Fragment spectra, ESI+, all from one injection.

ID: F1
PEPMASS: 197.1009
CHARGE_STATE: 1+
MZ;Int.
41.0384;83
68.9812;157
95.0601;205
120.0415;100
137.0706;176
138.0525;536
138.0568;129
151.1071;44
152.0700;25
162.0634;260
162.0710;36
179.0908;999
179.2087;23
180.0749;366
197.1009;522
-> Losses: H3N (ammonia) to 180.0749, H2O (water) to 179.0908. Level 3: C6H14N4O2 | [M+Na]+ | Arginine or isomer | N=C(N)NCCCC(N)C(=O)O.

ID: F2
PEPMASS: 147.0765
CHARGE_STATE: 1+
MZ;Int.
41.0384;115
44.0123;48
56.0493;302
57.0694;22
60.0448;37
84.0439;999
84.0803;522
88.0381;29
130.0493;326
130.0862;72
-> Fragments: 130.0493 C5H8NO3+, 84.0439 C4H6NO+, 56.0493 C3H6N+, 44.0123 CH2NO+, 41.0384 C3H5+. Glutamine, NC(=O)CCC(N)C(=O)O; C5H10N2O3, [M+H]+. No standard was run. Estimated probability 0.91.
Structure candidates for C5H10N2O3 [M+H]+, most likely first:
- Glutamine, NC(=O)CCC(N)C(=O)O 0.91
- something else 0.09

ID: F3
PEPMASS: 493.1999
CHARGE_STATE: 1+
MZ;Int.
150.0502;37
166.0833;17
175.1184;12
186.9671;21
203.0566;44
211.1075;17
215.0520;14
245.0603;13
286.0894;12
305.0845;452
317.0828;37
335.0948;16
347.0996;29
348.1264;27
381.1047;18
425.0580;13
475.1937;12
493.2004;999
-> Assigned ions: 348.1264 C12H23NNaO9+, 317.0828 C8H17N2O11+, 305.0845 C10H18NaO9+. Likely formula C18H34N2O12 ([M+Na]+, ion C18H34N2NaO12+). Estimated probability 0.95.

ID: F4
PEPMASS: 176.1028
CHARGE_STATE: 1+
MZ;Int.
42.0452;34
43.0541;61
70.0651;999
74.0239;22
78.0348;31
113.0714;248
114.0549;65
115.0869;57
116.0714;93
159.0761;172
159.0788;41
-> Neutral losses: H3N (ammonia) to 159.0761. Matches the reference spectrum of Citrulline. Formula C6H13N3O3, ion [M+H]+, structure NC(=O)NCCCC(N)C(=O)O.

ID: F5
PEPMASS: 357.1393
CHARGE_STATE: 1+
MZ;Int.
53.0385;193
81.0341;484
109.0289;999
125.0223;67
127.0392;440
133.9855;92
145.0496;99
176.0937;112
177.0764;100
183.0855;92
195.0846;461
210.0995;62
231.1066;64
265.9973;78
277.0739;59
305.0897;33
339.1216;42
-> Peaks explained: 177.0764 C7H13O5+, 145.0496 C6H9O4+, 127.0392 C6H7O3+, 109.0289 C6H5O2+, 81.0341 C5H5O+, 53.0385 C4H5+. Likely formula C13H24O11 ([M+H]+, ion C13H25O11+). Estimated probability 0.93.
Structure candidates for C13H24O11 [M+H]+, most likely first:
- galactopinitol A, COC1C(O)C(O)C(O)C(OC2OC(CO)C(O)C(O)C2O)C1O 0.06
- 4-O-Methylgalactinol, COC1C(O)C(O)C(O)C(O)C1OC1OC(CO)C(O)C(O)C1O 0.05
- something else 0.89

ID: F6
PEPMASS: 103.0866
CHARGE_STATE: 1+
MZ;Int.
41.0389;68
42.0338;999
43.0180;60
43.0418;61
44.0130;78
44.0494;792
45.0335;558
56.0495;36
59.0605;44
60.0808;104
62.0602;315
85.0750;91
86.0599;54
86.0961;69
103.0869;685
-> Assigned ions: 45.0335 C2H5O+, 44.0494 C2H6N+, 42.0338 C2H4N+. Ion formula C4H11N2O+; adduct and structure open. Estimated probability 1.00.

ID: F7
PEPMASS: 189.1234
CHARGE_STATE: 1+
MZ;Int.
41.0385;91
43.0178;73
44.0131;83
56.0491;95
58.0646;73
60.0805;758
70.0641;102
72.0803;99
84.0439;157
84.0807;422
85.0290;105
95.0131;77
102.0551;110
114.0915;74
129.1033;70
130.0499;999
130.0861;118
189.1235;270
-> Assigned ions: 130.0499 C5H8NO3+, 60.0805 C3H10N+. Ion formula C8H17N2O3+; adduct and structure open. Estimated probability 1.00.

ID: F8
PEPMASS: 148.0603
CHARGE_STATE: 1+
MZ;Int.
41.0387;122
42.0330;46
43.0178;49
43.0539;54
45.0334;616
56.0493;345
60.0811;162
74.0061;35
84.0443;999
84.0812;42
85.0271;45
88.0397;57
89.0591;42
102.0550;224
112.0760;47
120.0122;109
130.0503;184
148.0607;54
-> The precursor loses H2O (water) to 130.0503, CH2O2 (formic acid (or H2O + CO)) to 102.0550. C5H9NO4, [M+H]+: glutamic acid or an isomer (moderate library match). NC(CCC(=O)O)C(=O)O.

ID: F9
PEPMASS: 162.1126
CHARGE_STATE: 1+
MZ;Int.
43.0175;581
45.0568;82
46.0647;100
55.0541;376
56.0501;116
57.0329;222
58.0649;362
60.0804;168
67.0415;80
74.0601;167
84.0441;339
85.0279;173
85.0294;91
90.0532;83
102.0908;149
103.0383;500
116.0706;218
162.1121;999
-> Ion formula C7H16NO3+; adduct and structure open. Estimated probability 1.00.

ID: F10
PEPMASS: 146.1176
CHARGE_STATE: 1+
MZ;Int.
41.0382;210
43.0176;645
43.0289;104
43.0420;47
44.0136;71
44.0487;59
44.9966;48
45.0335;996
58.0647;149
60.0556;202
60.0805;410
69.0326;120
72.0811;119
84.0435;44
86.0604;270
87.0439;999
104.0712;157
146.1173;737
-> Losses: C3H9N (trimethylamine) to 87.0439, C4H8O2 (C4H8O2) to 58.0647. Characteristic ions: 60.0805 protonated trimethylamine, 58.0647 dimethyliminium. Formula C7H16NO2, ion [M]+. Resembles Deoxycarnitine (C[N+](C)(C)CCCC(=O)O) but not peak for peak; possibly an isomer.

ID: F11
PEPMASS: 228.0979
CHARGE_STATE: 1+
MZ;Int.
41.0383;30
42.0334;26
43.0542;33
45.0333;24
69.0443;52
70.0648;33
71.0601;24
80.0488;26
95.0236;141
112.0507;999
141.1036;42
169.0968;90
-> Fragment formulas: 112.0507 C4H6N3O+, 95.0236 C4H3N2O+, 69.0443 C3H5N2+, 43.0542 C3H7+, 42.0334 C2H4N+, 41.0383 C3H5+. [M+H]+ of C9H13N3O4. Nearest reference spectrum Deoxycytidine, Nc1ccn(C2CC(O)C(CO)O2)c(=O)n1; the fit is partial, so an isomer is as likely.

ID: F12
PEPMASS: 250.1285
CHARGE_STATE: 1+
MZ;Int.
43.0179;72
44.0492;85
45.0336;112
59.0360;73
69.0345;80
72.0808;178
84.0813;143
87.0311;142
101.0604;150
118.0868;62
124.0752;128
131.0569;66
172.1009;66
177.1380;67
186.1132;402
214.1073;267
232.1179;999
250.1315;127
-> Peaks explained: 232.1179 C10H18NO5+, 214.1073 C10H16NO4+, 186.1132 C9H16NO3+, 72.0808 C4H10N+. Likely formula C10H19NO6 ([M+H]+, ion C10H20NO6+). Estimated probability 0.94.
Structure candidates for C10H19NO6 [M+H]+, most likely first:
- CC(C)C(NCC(=O)C(O)C(O)CO)C(=O)O 0.27
- CC(C)C(NCC1(O)OCC(O)C1O)C(=O)O (in silico) 0.09
- something else 0.64

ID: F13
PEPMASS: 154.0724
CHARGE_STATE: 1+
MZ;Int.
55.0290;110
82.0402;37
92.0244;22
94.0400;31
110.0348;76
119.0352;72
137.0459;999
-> Main product ions: 137.0459 C5H5N4O+, 55.0290 C2H3N2+. Ion formula C5H8N5O+; adduct and structure open. Estimated probability 0.99.
Structure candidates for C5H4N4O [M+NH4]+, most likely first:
- Hypoxanthine, Oc1ncnc2nc[nH]c12 0.30
- something else 0.70

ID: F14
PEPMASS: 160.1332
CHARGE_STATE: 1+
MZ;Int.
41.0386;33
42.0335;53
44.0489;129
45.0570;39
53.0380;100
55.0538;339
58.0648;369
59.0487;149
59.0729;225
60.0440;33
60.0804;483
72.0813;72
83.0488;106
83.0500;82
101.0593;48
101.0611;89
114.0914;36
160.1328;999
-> Main product ions: 83.0488 C5H7O+, 60.0804 C3H10N+, 59.0487 C3H7O+, 58.0648 C3H8N+, 55.0538 C4H7+, 44.0489 C2H6N+. Ion formula C8H18NO2+; adduct and structure open. Estimated probability 1.00.

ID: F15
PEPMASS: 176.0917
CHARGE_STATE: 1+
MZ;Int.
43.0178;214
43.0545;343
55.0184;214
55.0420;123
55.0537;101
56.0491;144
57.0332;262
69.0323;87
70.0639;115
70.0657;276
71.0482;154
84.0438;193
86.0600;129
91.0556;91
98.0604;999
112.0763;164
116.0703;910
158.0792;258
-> Fragment formulas: 116.0703 C5H10NO2+, 98.0604 C5H8NO+, 70.0657 C4H8N+, 43.0545 C3H7+. Likely formula C7H13NO4 ([M+H]+, ion C7H14NO4+). Estimated probability 0.98.
Structure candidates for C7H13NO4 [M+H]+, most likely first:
- CC(CC(=O)O)NC(C)C(=O)O 0.18
- Spermidic acid, O=C(O)CCCNCCC(=O)O 0.06
- something else 0.76

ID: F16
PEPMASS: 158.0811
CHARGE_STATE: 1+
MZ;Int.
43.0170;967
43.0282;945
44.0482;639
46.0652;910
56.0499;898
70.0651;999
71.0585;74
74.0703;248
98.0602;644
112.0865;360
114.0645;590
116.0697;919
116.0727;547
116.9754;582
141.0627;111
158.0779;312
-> Main product ions: 70.0651 C4H8N+, 43.0170 C2H3O+. Likely formula C7H11NO3 ([M+H]+, ion C7H12NO3+). Estimated probability 0.95.
Structure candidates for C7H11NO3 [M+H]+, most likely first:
- 1-acetylpyrrolidine-3-carboxylic acid, CC(=O)N1CCC(C(=O)O)C1 0.10
- something else 0.90

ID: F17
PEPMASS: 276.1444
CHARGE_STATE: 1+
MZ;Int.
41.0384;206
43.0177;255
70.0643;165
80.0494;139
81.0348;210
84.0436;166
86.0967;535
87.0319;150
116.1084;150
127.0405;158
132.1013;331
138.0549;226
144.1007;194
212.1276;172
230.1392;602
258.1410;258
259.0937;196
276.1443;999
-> Fragment formulas: 230.1392 C11H20NO4+, 138.0549 C7H8NO2+, 132.1013 C6H14NO2+, 86.0967 C5H12N+, 43.0177 C2H3O+, 41.0384 C3H5+. Ion formula C12H22NO6+; adduct and structure open. Likely class: Carboxylic acids and derivatives. Estimated probability 0.98.

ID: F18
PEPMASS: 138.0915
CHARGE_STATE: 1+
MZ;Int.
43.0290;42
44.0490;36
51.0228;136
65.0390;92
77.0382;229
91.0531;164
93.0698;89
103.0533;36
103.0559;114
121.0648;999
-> Fragments: 121.0648 C8H9O+, 77.0382 C6H5+, 65.0390 C5H5+, 51.0228 C4H3+. [M+H]+ of Tyramine (C8H11NO); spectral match. NCCc1ccc(O)cc1 The spectrum does not separate it from m-Tyramine (NCCc1cccc(O)c1).

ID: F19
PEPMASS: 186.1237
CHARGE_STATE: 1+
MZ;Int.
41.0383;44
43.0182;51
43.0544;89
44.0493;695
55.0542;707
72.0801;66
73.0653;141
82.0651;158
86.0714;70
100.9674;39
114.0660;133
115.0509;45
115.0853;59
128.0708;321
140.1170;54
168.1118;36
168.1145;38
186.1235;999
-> Fragments: 55.0542 C4H7+, 44.0493 C2H6N+. Likely formula C8H15N3O2 ([M+H]+, ion C8H16N3O2+). Estimated probability 0.82.

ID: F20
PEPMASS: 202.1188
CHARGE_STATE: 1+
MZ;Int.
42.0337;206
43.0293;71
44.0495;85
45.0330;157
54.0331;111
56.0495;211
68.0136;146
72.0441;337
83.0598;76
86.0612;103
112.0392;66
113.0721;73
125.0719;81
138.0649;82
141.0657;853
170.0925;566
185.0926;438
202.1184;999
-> Fragments: 185.0926 C8H13N2O3+, 170.0925 C7H12N3O2+, 141.0657 C6H9N2O2+. Likely formula C8H15N3O3 ([M+H]+, ion C8H16N3O3+). Estimated probability 0.82.
